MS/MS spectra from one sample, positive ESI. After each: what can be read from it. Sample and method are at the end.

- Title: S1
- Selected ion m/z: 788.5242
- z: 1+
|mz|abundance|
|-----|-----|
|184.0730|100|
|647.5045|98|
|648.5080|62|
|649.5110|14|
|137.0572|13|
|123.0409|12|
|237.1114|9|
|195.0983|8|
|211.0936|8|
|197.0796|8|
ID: Composition C45H75NO8P+; not identified further. Retention time: 622 s.
Peaks: 184.0730: C5H15NO4P+ | 197.0796: C10H13O4+ | 647.5045: C43H67O4+

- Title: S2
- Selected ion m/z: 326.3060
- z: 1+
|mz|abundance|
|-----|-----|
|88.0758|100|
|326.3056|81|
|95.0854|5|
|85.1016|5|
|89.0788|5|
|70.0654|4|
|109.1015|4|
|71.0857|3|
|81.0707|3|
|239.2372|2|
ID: Composition C20H40NO2+; not identified further. Retention time: 532 s.
Peaks: 70.0654: C4H8N+ | 85.1016: C6H13+ | 88.0758: C4H10NO+ | 95.0854: C7H11+ | 326.3056: precursor

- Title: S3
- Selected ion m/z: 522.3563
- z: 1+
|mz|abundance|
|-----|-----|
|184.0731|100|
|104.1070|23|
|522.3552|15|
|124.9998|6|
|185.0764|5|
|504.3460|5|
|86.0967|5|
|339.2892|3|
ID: [M+H]+ of LPC 18:1, C26H52NO7P (rule-based lipid annotation). Retention time: 430 s.
Peaks: 86.0967: C5H12N+ | 104.1070: C5H14NO+ | 124.9998: C2H6O4P+ | 184.0731: C5H15NO4P+ | 504.3460: C26H51NO6P+ (H2O lost) | 522.3552: precursor

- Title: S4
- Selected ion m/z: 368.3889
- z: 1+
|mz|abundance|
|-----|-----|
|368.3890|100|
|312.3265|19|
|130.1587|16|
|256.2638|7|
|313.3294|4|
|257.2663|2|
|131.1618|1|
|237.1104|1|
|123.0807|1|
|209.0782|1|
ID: Ion C24H50NO+, likely [M+H]+ of C24H49NO; structure open. Retention time: 633 s.
Candidates for C24H49NO [M+H]+, with the chance of each: 0.29 N,N-dibutylhexadecanamide, CCCCCCCCCCCCCCCC(=O)N(CCCC)CCCC | 0.10 CCCCCCCCCCCCCCCC(=O)N(CC(C)C)CC(C)C (in silico) | 0.61 not listed
Peaks: 130.1587: C8H20N+ | 256.2638: C16H34NO+ | 312.3265: C20H42NO+ (C4H8 lost) | 368.3890: precursor

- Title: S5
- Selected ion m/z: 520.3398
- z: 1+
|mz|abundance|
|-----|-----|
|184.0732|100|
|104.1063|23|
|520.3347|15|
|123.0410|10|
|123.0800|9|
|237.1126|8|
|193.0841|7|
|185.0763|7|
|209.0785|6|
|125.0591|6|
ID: Fragments are those of a lysophosphatidylcholine. Mass fits LPC 18:2, C26H50NO7P, as [M+H]+. Retention time: 411 s.
Peaks: 104.1063: C5H14NO+ | 125.0591: C7H9O2+ | 184.0732: C5H15NO4P+ | 520.3347: precursor

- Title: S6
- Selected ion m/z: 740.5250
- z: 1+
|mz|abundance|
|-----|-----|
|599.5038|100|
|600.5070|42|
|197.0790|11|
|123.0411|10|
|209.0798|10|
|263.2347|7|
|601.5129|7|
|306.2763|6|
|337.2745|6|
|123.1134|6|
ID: Level 3: PE 36:4 | C41H74NO8P | [M+H]+. Retention time: 440 s.
Peaks: 337.2745: C21H37O3+ | 599.5038: C39H67O4+

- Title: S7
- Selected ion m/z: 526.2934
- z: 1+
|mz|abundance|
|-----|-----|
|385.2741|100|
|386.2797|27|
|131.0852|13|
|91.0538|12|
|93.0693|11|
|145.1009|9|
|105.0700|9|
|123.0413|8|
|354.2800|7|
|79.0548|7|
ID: Fragments are those of a lysophosphatidylethanolamine. Mass fits LPE 22:6, C27H44NO7P, as [M+H]+. Retention time: 402 s.
Peaks: 79.0548: C6H7+ | 91.0538: C7H7+ | 93.0693: C7H9+ | 105.0700: C8H9+ | 131.0852: C10H11+ | 145.1009: C11H13+ | 354.2800: C24H36NO+ | 385.2741: C25H37O3+

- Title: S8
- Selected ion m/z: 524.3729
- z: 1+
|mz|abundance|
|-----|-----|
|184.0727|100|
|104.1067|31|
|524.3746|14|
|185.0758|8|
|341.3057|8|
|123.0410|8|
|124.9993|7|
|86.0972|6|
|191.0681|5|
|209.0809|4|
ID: LPC 18:0, C26H54NO7P, [M+H]+; lysophosphatidylcholine by its class-specific fragments. Retention time: 461 s.
Peaks: 86.0972: C5H12N+ | 104.1067: C5H14NO+ | 124.9993: C2H6O4P+ | 184.0727: C5H15NO4P+ | 341.3057: C21H41O3+ | 524.3746: precursor

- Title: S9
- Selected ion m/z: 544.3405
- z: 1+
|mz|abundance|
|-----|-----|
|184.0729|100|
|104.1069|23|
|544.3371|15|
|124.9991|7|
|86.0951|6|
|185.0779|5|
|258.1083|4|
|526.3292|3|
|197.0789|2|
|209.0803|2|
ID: lysophosphatidylcholine; LPC 20:4; C28H50NO7P; [M+H]+. Retention time: 410 s.
Peaks: 104.1069: C5H14NO+ | 124.9991: C2H6O4P+ | 184.0729: C5H15NO4P+ | 544.3371: precursor

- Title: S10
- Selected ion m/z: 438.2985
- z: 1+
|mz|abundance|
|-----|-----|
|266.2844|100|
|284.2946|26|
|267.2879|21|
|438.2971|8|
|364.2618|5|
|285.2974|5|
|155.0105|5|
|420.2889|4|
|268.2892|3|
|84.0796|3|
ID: [M+H]+ of C21H44NO6P. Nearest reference: LPE O-16:1; the fit is partial. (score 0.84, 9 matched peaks). Retention time: 427 s.
Peaks: 155.0105: C3H8O5P+ | 266.2844: C18H36N+ | 284.2946: C18H38NO+ | 364.2618: C18H39NO4P+ (C3H6O2 lost) | 420.2889: C21H43NO5P+ (H2O lost) | 438.2971: precursor

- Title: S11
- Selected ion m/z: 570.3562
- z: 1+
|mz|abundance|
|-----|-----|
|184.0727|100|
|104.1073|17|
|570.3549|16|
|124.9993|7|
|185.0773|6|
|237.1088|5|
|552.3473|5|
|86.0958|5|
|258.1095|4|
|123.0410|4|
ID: Lipid: LPC 22:5 (C30H52NO7P, [M+H]+). Double-bond position and branching are not determined. Retention time: 427 s.
Peaks: 86.0958: C5H12N+ | 104.1073: C5H14NO+ | 124.9993: C2H6O4P+ | 184.0727: C5H15NO4P+ | 258.1095: C8H21NO6P+ | 570.3549: precursor

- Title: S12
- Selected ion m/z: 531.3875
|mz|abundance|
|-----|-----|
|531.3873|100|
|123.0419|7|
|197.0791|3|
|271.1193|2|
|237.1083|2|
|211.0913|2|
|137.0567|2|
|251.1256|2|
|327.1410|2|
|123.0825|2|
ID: No annotation. Retention time: 467 s.

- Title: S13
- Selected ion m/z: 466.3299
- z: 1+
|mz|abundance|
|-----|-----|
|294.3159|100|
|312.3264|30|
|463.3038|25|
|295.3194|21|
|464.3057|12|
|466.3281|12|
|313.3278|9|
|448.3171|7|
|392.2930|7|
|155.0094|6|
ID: Ion C23H49NO6P+, likely [M+H]+ of C23H48NO6P; structure open. Retention time: 463 s.
Candidates for C23H48NO6P [M+H]+, with the chance of each: 0.09 CCCCCCCCC=CCCCCCCCCNCCOP(=O)(O)OCC(O)CO (in silico) | 0.91 not listed
Peaks: 155.0094: C3H8O5P+ | 294.3159: C20H40N+ | 312.3264: C20H42NO+ | 392.2930: C20H43NO4P+ (C3H6O2 lost) | 448.3171: C23H47NO5P+ (H2O lost) | 466.3281: precursor

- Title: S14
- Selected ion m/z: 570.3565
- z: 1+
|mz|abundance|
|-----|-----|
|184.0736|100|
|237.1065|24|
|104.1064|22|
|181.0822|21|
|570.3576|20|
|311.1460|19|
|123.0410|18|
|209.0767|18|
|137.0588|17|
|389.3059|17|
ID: Fragments are those of a lysophosphatidylcholine. Mass fits LPC 22:5, C30H52NO7P, as [M+H]+. Retention time: 429 s.
Peaks: 104.1064: C5H14NO+ | 184.0736: C5H15NO4P+ | 389.3059: C25H41O3+ | 570.3576: precursor

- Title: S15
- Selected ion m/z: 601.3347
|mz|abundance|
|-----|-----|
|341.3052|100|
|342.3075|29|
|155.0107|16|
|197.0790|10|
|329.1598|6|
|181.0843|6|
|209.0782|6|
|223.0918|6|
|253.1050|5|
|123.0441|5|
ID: Unassigned. Retention time: 445 s.

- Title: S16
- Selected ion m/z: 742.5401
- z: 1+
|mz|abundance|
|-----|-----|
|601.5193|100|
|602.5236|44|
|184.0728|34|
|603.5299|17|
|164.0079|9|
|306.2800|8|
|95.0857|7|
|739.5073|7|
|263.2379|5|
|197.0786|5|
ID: Composition C41H77NO8P+; not identified further. Likely class: Glycerophospholipids. Retention time: 589 s.
Peaks: 95.0857: C7H11+ | 184.0728: C5H15NO4P+ | 263.2379: C18H31O+ | 306.2800: C20H36NO+ | 601.5193: C39H69O4+

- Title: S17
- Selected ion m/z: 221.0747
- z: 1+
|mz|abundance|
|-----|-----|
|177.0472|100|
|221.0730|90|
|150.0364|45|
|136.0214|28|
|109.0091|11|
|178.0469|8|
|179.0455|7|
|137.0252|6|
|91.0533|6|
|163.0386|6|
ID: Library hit: 2-(4-Morpholinyl)benzothiazole; C11H12N2OS; [M+H]+; C1COCCN1c1nc2ccccc2s1. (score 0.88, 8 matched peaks). Retention time: 386 s.
Peaks: 136.0214: C7H6NS+ (C4H7NO lost) | 150.0364: C8H8NS+ (C3H5NO lost) | 177.0472: C9H9N2S+ (C2H4O lost) | 221.0730: precursor

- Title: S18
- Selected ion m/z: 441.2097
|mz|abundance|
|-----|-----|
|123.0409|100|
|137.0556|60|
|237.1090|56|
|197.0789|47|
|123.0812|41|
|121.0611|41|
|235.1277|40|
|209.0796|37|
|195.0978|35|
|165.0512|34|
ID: Not annotated. Retention time: 475 s.

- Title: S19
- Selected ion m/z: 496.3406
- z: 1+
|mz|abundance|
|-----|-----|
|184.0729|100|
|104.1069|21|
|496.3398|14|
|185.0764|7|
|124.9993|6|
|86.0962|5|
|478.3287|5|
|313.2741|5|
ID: [M+H]+ of LPC 16:0, C24H50NO7P (rule-based lipid annotation). Retention time: 420 s.
Peaks: 86.0962: C5H12N+ | 104.1069: C5H14NO+ | 124.9993: C2H6O4P+ | 184.0729: C5H15NO4P+ | 313.2741: C19H37O3+ | 478.3287: C24H49NO6P+ (H2O lost) | 496.3398: precursor

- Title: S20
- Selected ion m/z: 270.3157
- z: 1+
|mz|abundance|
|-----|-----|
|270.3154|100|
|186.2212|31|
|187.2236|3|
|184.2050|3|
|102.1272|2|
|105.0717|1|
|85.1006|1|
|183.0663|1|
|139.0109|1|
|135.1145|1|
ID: Composition C18H40N+; not identified further. Retention time: 402 s.
Peaks: 102.1272: C6H16N+ | 184.2050: C12H26N+ (C6H14 lost) | 186.2212: C12H28N+ (C6H12 lost) | 270.3154: precursor

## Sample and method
Source given for the study: food metagenome
MS platform: maXis
Preparation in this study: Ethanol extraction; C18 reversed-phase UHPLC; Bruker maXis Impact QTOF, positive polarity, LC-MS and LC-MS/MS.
Run details: setting: Amazon food; extract: ethanol; material: food; method: C18 RP-UHPLC, maXis Impact, positive mode; food: Boiled fish
Study: UrbanizationGradient Foods
